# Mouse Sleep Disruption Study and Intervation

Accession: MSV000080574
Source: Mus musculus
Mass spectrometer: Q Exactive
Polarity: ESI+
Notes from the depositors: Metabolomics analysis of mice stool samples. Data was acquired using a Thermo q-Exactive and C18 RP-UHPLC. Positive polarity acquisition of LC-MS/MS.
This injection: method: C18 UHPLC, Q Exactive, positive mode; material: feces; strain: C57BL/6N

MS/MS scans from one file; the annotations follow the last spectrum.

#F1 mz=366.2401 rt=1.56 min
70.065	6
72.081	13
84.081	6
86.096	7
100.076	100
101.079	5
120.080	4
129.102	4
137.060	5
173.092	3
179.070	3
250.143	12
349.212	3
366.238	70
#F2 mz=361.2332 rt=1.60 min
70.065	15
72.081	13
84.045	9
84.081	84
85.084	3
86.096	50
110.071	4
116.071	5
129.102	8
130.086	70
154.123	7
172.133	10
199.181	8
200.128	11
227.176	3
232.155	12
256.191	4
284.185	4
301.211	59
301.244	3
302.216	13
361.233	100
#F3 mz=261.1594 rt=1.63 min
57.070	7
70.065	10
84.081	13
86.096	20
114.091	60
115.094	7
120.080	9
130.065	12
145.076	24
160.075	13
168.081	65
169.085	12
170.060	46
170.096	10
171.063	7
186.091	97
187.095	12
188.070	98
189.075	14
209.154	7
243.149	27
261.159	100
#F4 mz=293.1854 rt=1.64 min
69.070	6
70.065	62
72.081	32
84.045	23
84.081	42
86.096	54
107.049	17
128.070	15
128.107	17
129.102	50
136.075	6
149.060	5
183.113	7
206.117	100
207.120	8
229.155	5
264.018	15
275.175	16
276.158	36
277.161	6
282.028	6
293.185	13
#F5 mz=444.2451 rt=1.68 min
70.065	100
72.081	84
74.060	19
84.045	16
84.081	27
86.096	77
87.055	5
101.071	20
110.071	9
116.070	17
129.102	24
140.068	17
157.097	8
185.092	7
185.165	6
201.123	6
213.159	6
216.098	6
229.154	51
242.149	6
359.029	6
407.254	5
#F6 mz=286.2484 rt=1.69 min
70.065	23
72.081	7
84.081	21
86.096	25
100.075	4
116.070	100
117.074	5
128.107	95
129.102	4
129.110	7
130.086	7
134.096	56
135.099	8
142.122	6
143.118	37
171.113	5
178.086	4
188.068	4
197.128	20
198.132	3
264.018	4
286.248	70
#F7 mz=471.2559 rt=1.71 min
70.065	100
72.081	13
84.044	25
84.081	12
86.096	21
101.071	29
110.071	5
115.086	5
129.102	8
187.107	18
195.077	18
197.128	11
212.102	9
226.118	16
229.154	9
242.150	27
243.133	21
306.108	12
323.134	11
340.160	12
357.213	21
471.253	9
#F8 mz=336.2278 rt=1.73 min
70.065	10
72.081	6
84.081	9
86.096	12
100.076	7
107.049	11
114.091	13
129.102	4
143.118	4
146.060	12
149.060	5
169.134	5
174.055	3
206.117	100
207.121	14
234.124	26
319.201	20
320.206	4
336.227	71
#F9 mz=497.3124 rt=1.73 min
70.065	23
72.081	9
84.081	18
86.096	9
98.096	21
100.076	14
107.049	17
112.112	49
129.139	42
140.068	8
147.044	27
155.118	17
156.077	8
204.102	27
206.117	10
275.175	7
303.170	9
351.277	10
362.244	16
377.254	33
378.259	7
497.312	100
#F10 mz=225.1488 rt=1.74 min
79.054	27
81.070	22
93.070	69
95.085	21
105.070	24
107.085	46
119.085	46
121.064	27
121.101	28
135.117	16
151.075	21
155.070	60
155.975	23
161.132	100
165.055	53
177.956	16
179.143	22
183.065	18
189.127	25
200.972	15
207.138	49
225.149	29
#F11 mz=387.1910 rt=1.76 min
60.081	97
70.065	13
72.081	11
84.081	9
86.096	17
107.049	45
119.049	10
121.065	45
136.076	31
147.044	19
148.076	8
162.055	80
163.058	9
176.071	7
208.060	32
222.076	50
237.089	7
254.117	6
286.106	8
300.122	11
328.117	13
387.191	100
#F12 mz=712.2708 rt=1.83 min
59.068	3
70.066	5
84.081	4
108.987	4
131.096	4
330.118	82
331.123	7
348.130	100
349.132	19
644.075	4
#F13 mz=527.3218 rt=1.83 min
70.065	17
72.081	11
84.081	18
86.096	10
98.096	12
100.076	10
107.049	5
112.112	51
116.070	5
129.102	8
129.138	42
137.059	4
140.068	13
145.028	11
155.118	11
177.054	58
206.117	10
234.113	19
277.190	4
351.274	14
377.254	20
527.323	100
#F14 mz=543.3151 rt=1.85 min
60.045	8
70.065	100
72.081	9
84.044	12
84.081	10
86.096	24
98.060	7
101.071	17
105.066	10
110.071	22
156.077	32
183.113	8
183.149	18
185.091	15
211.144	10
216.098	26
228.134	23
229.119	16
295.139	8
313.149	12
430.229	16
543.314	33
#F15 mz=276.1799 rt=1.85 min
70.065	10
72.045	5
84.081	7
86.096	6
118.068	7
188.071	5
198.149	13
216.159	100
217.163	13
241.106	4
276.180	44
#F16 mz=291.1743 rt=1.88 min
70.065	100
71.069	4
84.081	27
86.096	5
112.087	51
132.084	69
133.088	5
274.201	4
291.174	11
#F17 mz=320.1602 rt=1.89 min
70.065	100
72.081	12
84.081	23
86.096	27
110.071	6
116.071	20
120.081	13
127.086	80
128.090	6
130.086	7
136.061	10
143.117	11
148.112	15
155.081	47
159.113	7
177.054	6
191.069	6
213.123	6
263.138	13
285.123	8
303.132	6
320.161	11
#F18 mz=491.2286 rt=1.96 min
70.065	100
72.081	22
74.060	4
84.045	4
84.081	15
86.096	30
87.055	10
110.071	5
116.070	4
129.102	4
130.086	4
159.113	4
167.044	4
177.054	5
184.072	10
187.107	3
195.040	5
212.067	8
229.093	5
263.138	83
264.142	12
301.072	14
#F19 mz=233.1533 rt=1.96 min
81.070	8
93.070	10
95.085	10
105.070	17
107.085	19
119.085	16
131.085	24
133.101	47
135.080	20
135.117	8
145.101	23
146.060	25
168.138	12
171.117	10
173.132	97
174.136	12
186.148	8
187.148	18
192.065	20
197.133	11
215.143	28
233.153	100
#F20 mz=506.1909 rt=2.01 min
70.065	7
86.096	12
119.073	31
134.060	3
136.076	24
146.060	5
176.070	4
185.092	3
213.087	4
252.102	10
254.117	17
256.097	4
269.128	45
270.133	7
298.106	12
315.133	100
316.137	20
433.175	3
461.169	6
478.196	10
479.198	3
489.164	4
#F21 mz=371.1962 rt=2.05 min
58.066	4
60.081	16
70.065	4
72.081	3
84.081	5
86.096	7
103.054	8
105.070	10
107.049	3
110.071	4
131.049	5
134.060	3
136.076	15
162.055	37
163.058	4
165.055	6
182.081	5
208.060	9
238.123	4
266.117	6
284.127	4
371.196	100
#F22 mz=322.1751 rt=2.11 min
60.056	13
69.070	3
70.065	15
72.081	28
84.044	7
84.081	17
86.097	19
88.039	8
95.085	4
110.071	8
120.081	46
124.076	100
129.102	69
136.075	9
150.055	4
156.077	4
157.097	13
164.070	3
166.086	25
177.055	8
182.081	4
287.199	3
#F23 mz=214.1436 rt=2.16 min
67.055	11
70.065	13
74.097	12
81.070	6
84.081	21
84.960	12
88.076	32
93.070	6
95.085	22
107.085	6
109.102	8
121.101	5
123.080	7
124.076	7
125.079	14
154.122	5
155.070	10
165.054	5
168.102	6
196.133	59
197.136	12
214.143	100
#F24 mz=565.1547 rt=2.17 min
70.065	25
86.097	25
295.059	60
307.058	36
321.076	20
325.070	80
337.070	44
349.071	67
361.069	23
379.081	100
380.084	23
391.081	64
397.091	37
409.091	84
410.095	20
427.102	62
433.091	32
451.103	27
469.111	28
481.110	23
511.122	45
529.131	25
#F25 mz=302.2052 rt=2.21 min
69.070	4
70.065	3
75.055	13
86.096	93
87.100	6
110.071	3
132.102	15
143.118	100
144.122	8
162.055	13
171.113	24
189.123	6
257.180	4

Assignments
F1 (366.2401): Ion C19H32N3O4+, likely [M+H]+ of C19H31N3O4; structure open. Class: Phenols. Confidence 0.91.
Assigned peaks: 366.238: precursor | 250.143: C14H20NO3+ | 137.060: C8H9O2+ | 120.080: C8H10N+ | 100.076: C5H10NO+ | 86.096: C5H12N+ | 84.081: C5H10N+ | 72.081: C4H10N+ | 70.065: C4H8N+
Possible structures for C19H31N3O4 [M+H]+ (probability): COc1cc(CCC(=O)NCCCCNCCCNC(C)=O)ccc1O (in silico) (0.19) | none of these (0.81)
F2 (361.2332): Ion C17H33N2O6+, likely [M+H]+ of C17H32N2O6; structure open. Confidence 0.90.
Assigned peaks: 361.233: precursor | 301.211: C15H29N2O4+ | 284.185: C15H26NO4+ | 256.191: C14H26NO3+ | 232.155: C11H22NO4+ | 200.128: C10H18NO3+ | 199.181: C11H23N2O+ | 172.133: C9H18NO2+ | 154.123: C9H16NO+ | 130.086: C6H12NO2+ | 129.102: C6H13N2O+ | 116.071: C5H10NO2+ | 86.096: C5H12N+ | 84.081: C5H10N+ | 84.045: C4H6NO+ | 72.081: C4H10N+ | 70.065: C4H8N+
F3 (261.1594): The ion is C15H21N2O2+. Confidence 0.99.
Assigned peaks: 261.159: precursor | 243.149: C15H19N2O+ | 188.070: C11H10NO2+ | 186.091: C12H12NO+ | 170.096: C12H12N+ | 168.081: C12H10N+ | 160.075: C10H10NO+ | 145.076: C9H9N2+ | 130.065: C9H8N+ | 120.080: C8H10N+ | 114.091: C6H12NO+ | 86.096: C5H12N+ | 84.081: C5H10N+ | 70.065: C4H8N+ | 57.070: C4H9+
F4 (293.1854): The ion is C16H25N2O3+.
Assigned peaks: 293.185: precursor | 276.158: C16H22NO3+ | 275.175: C16H23N2O2+ | 229.155: C11H21N2O3+ | 206.117: C12H16NO2+ | 183.113: C9H15N2O2+ | 149.060: C9H9O2+ | 136.075: C8H10NO+ | 129.102: C6H13N2O+ | 128.107: C7H14NO+ | 128.070: C6H10NO2+ | 107.049: C7H7O+ | 86.096: C5H12N+ | 84.081: C5H10N+ | 84.045: C4H6NO+ | 72.081: C4H10N+ | 70.065: C4H8N+ | 69.070: C5H9+
F5 (444.2451): Ion C19H34N5O7+, likely [M+H]+ of C19H33N5O7; structure open. Confidence 0.90.
Assigned peaks: 242.149: C11H20N3O3+ | 229.154: C11H21N2O3+ | 216.098: C8H14N3O4+ | 213.159: C11H21N2O2+ | 201.123: C9H17N2O3+ | 185.165: C10H21N2O+ | 185.092: C8H13N2O3+ | 157.097: C7H13N2O2+ | 129.102: C6H13N2O+ | 116.070: C5H10NO2+ | 110.071: C5H8N3+ | 101.071: C4H9N2O+ | 87.055: C3H7N2O+ | 86.096: C5H12N+ | 84.081: C5H10N+ | 84.045: C4H6NO+ | 74.060: C3H8NO+ | 72.081: C4H10N+ | 70.065: C4H8N+
F6 (286.2484): Ion C15H32N3O2+; neutral C15H31N3O2, RDBE 2; structure open.
Assigned peaks: 286.248: precursor | 171.113: C8H15N2O2+ | 143.118: C7H15N2O+ | 142.122: C8H16NO+ | 134.096: C9H12N+ | 130.086: C6H12NO2+ | 129.102: C6H13N2O+ | 128.107: C7H14NO+ | 116.070: C5H10NO2+ | 86.096: C5H12N+ | 84.081: C5H10N+ | 72.081: C4H10N+ | 70.065: C4H8N+
F7 (471.2559): Ion C20H35N6O7+, likely [M+H]+ of C20H34N6O7; structure open.
Assigned peaks: 471.253: precursor | 357.213: C16H29N4O5+ | 340.160: C14H22N5O5+ | 323.134: C14H19N4O5+ | 306.108: C16H18O6+• | 243.133: C11H19N2O4+ | 242.150: C11H20N3O3+ | 229.154: C11H21N2O3+ | 226.118: C10H16N3O3+ | 212.102: C9H14N3O3+ | 197.128: C10H17N2O2+ | 195.077: C9H11N2O3+ | 187.107: C8H15N2O3+ | 129.102: C6H13N2O+ | 115.086: C5H11N2O+ | 110.071: C5H8N3+ | 101.071: C4H9N2O+ | 86.096: C5H12N+ | 84.081: C5H10N+ | 84.044: C4H6NO+ | 72.081: C4H10N+ | 70.065: C4H8N+
Possible structures for C20H34N6O7 [M+H]+ (probability): CC(C)CC(NC(=O)C(CCC(N)=O)NC(=O)C1CCCN1C(=O)C(N)CC(N)=O)C(=O)O (in silico) (0.09) | CCC(C)C(NC(=O)C(CCC(N)=O)NC(=O)C1CCCN1C(=O)C(N)CC(N)=O)C(=O)O (in silico) (0.04) | none of these (0.87)
F8 (336.2278): Ion C18H30N3O3+, likely [M+H]+ of C18H29N3O3; structure open.
Assigned peaks: 336.227: precursor | 319.201: C18H27N2O3+ | 234.124: C12H16N3O2+ | 206.117: C12H16NO2+ | 169.134: C9H17N2O+ | 149.060: C9H9O2+ | 146.060: C9H8NO+ | 114.091: C6H12NO+ | 107.049: C7H7O+ | 100.076: C5H10NO+ | 86.096: C5H12N+ | 84.081: C5H10N+ | 72.081: C4H10N+ | 70.065: C4H8N+
Possible structures for C18H29N3O3 [M+H]+ (probability): CC(=O)NCCCCNCCCNC(=O)CCc1ccc(O)cc1 (in silico) (0.20) | none of these (0.80)
F9 (497.3124): Ion C28H41N4O4+, likely [M+H]+ of C28H40N4O4; structure open.
Assigned peaks: 497.312: precursor | 377.254: C20H33N4O3+ | 362.244: C20H32N3O3+ | 303.170: C17H23N2O3+ | 275.175: C16H23N2O2+ | 206.117: C12H16NO2+ | 204.102: C12H14NO2+ | 156.077: C6H10N3O2+ | 155.118: C8H15N2O+ | 147.044: C9H7O2+ | 140.068: C5H8N4O+• | 129.139: C7H17N2+ | 112.112: C7H14N+ | 107.049: C7H7O+ | 100.076: C5H10NO+ | 98.096: C6H12N+ | 86.096: C5H12N+ | 84.081: C5H10N+ | 72.081: C4H10N+ | 70.065: C4H8N+
Possible structures for C28H40N4O4 [M+H]+ (probability): O=C1CC(c2ccc(O)cc2)NCCCNCCCCN(C(=O)CCc2ccc(O)cc2)CCCN1 (in silico) (0.20) | none of these (0.80)
F10 (225.1488): The ion is C13H21O3+.
Assigned peaks: 225.149: precursor | 207.138: C13H19O2+ | 189.127: C13H17O+ | 179.143: C12H19O+ | 161.132: C12H17+ | 155.070: C8H11O3+ | 151.075: C9H11O2+ | 135.117: C10H15+ | 121.064: C8H9O+ | 119.085: C9H11+ | 107.085: C8H11+ | 105.070: C8H9+ | 95.085: C7H11+ | 93.070: C7H9+ | 81.070: C6H9+ | 79.054: C6H7+
F11 (387.1910): Ion C21H27N2O5+, likely [M]+ of C21H27N2O5; structure open. Class: Carboxylic acids and derivatives. Confidence 0.93.
Assigned peaks: 387.191: precursor | 328.117: C18H18NO5+ | 300.122: C17H18NO4+ | 286.106: C16H16NO4+ | 254.117: C16H16NO2+ | 237.089: C16H13O2+ | 222.076: C11H12NO4+ | 208.060: C10H10NO4+ | 176.071: C10H10NO2+ | 162.055: C9H8NO2+ | 148.076: C9H10NO+ | 147.044: C9H7O2+ | 136.076: C8H10NO+ | 121.065: C8H9O+ | 119.049: C8H7O+ | 107.049: C7H7O+ | 86.096: C5H12N+ | 84.081: C5H10N+ | 72.081: C4H10N+ | 70.065: C4H8N+ | 60.081: C3H10N+
Possible structures for C21H27N2O5 [M]+ (probability): C[N+](C)(C)C(Cc1ccc(O)cc1)C(=O)NC(Cc1ccc(O)cc1)C(=O)O (in silico) (0.22) | none of these (0.78)
F12 (712.2708): Not annotated.
F13 (527.3218): Ion C29H43N4O5+, likely [M+H]+ of C29H42N4O5; structure open. Confidence 0.94.
Assigned peaks: 527.323: precursor | 377.254: C20H33N4O3+ | 351.274: C19H35N4O2+ | 277.190: C16H25N2O2+ | 234.113: C13H16NO3+ | 206.117: C12H16NO2+ | 177.054: C10H9O3+ | 155.118: C8H15N2O+ | 145.028: C9H5O2+ | 137.059: C8H9O2+ | 129.138: C7H17N2+ | 129.102: C6H13N2O+ | 116.070: C5H10NO2+ | 112.112: C7H14N+ | 107.049: C7H7O+ | 100.076: C5H10NO+ | 98.096: C6H12N+ | 86.096: C5H12N+ | 84.081: C5H10N+ | 72.081: C4H10N+ | 70.065: C4H8N+
F14 (543.3151): Ion C24H43N6O8+, likely [M+H]+ of C24H42N6O8; structure open. Confidence 0.95.
Assigned peaks: 543.314: precursor | 430.229: C18H32N5O7+ | 313.149: C13H21N4O5+ | 228.134: C10H18N3O3+ | 216.098: C8H14N3O4+ | 211.144: C11H19N2O2+ | 185.091: C8H13N2O3+ | 183.149: C10H19N2O+ | 183.113: C9H15N2O2+ | 156.077: C6H10N3O2+ | 110.071: C5H8N3+ | 105.066: C3H9N2O2+ | 101.071: C4H9N2O+ | 98.060: C5H8NO+ | 86.096: C5H12N+ | 84.081: C5H10N+ | 84.044: C4H6NO+ | 72.081: C4H10N+ | 70.065: C4H8N+ | 60.045: C2H6NO+
F15 (276.1799): Ion C13H26NO5+, likely [M+H]+ of C13H25NO5; structure open.
Assigned peaks: 276.180: precursor | 216.159: C11H22NO3+ | 198.149: C11H20NO2+ | 86.096: C5H12N+ | 84.081: C5H10N+ | 72.045: C3H6NO+ | 70.065: C4H8N+
F16 (291.1743): Ion C13H27N2O3S+, likely [M+H]+ of C13H26N2O3S; structure open.
Assigned peaks: 291.174: precursor | 132.084: C6H14NS+ | 86.096: C5H12N+ | 84.081: C5H10N+ | 70.065: C4H8N+
F17 (320.1602): The ion is C16H22N3O4+. Confidence 1.00.
Assigned peaks: 320.161: precursor | 303.132: C16H19N2O4+ | 285.123: C16H17N2O3+ | 263.138: C14H19N2O3+ | 213.123: C10H17N2O3+ | 191.069: C11H11O3+ | 177.054: C10H9O3+ | 159.113: C7H15N2O2+ | 155.081: C7H11N2O2+ | 148.112: C10H14N+ | 143.117: C7H15N2O+ | 130.086: C6H12NO2+ | 127.086: C6H11N2O+ | 120.081: C8H10N+ | 116.071: C5H10NO2+ | 110.071: C5H8N3+ | 86.096: C5H12N+ | 84.081: C5H10N+ | 72.081: C4H10N+ | 70.065: C4H8N+
F18 (491.2286): Ion C22H31N6O7+, likely [M+H]+ of C22H30N6O7; structure open. Class: Polypeptides.
Assigned peaks: 301.072: C16H13O6+ | 263.138: C14H19N2O3+ | 229.093: C8H13N4O4+ | 212.067: C8H10N3O4+ | 184.072: C7H10N3O3+ | 177.054: C10H9O3+ | 167.044: C7H7N2O3+ | 159.113: C7H15N2O2+ | 130.086: C6H12NO2+ | 129.102: C6H13N2O+ | 116.070: C5H10NO2+ | 110.071: C5H8N3+ | 87.055: C3H7N2O+ | 86.096: C5H12N+ | 84.081: C5H10N+ | 74.060: C3H8NO+ | 72.081: C4H10N+ | 70.065: C4H8N+
Possible structures for C22H30N6O7 [M+H]+ (probability): NC(=O)CC(N)C(=O)NC(CC(N)=O)C(=O)N1CCCC1C(=O)NC(Cc1ccccc1)C(=O)O (in silico) (0.21) | none of these (0.79)
F19 (233.1533): The ion is C15H21O2+. Confidence 1.00.
Assigned peaks: 233.153: precursor | 215.143: C15H19O+ | 197.133: C15H17+ | 187.148: C14H19+ | 173.132: C13H17+ | 171.117: C13H15+ | 145.101: C11H13+ | 135.117: C10H15+ | 135.080: C9H11O+ | 133.101: C10H13+ | 131.085: C10H11+ | 119.085: C9H11+ | 107.085: C8H11+ | 105.070: C8H9+ | 95.085: C7H11+ | 93.070: C7H9+ | 81.070: C6H9+
F20 (506.1909): Ion C27H28N3O7+, likely [M+H]+ of C27H27N3O7; structure open.
Assigned peaks: 489.164: C27H25N2O7+ | 478.196: C26H28N3O6+ | 461.169: C26H25N2O6+ | 315.133: C17H19N2O4+ | 298.106: C17H16NO4+ | 269.128: C16H17N2O2+ | 256.097: C15H14NO3+ | 254.117: C16H16NO2+ | 252.102: C16H14NO2+ | 146.060: C9H8NO+ | 136.076: C8H10NO+ | 119.073: C8H9N+• | 86.096: C5H12N+ | 70.065: C4H8N+
Possible structures for C27H27N3O7 [M+H]+ (probability): NC1Cc2ccc(O)c(c2)Oc2ccc(cc2)CC(C(=O)O)NC(=O)C(Cc2ccc(O)cc2)NC1=O (in silico) (0.14) | NC1Cc2ccc(cc2)Oc2cc(ccc2O)CC(C(=O)O)N=C(O)C(Cc2ccc(O)cc2)N=C1O (in silico) (0.03) | none of these (0.83)
F21 (371.1962): The ion is C21H27N2O4+. Confidence 0.99.
Assigned peaks: 371.196: precursor | 284.127: C17H18NO3+ | 266.117: C17H16NO2+ | 238.123: C16H16NO+ | 208.060: C10H10NO4+ | 182.081: C9H12NO3+ | 165.055: C9H9O3+ | 162.055: C9H8NO2+ | 136.076: C8H10NO+ | 134.060: C8H8NO+ | 131.049: C9H7O+ | 107.049: C7H7O+ | 105.070: C8H9+ | 103.054: C8H7+ | 86.096: C5H12N+ | 84.081: C5H10N+ | 72.081: C4H10N+ | 70.065: C4H8N+ | 60.081: C3H10N+ | 58.066: C3H8N+
F22 (322.1751): Ion C16H24N3O4+, likely [M+H]+ of C16H23N3O4; structure open. Confidence 0.97.
Assigned peaks: 182.081: C9H12NO3+ | 177.055: C10H9O3+ | 166.086: C9H12NO2+ | 157.097: C7H13N2O2+ | 156.077: C6H10N3O2+ | 150.055: C8H8NO2+ | 136.075: C8H10NO+ | 129.102: C6H13N2O+ | 124.076: C7H10NO+ | 120.081: C8H10N+ | 110.071: C5H8N3+ | 88.039: C3H6NO2+ | 86.097: C5H12N+ | 84.081: C5H10N+ | 84.044: C4H6NO+ | 72.081: C4H10N+ | 70.065: C4H8N+
F23 (214.1436): The ion is C11H20NO3+.
Assigned peaks: 214.143: precursor | 196.133: C11H18NO2+ | 168.102: C9H14NO2+ | 155.070: C8H11O3+ | 154.122: C9H16NO+ | 124.076: C7H10NO+ | 123.080: C8H11O+ | 109.102: C8H13+ | 107.085: C8H11+ | 95.085: C7H11+ | 93.070: C7H9+ | 88.076: C4H10NO+ | 84.081: C5H10N+ | 81.070: C6H9+ | 74.097: C4H12N+ | 70.065: C4H8N+ | 67.055: C5H7+
F24 (565.1547): Unknown.
F25 (302.2052): Level 3: related to the [M+H]+ ion of Gly-Ile, CCC(C)C(NC(=O)CN)C(=O)O, with +C6H11NO (+113.0841 Da). So [M+H]+ of C14H27N3O4. The formula is firmer than the structure.
Assigned peaks: 189.123: C8H17N2O3+ | 171.113: C8H15N2O2+ | 143.118: C7H15N2O+ | 132.102: C6H14NO2+ | 110.071: C5H8N3+ | 86.096: C5H12N+ | 75.055: C2H7N2O+ | 70.065: C4H8N+ | 69.070: C5H9+
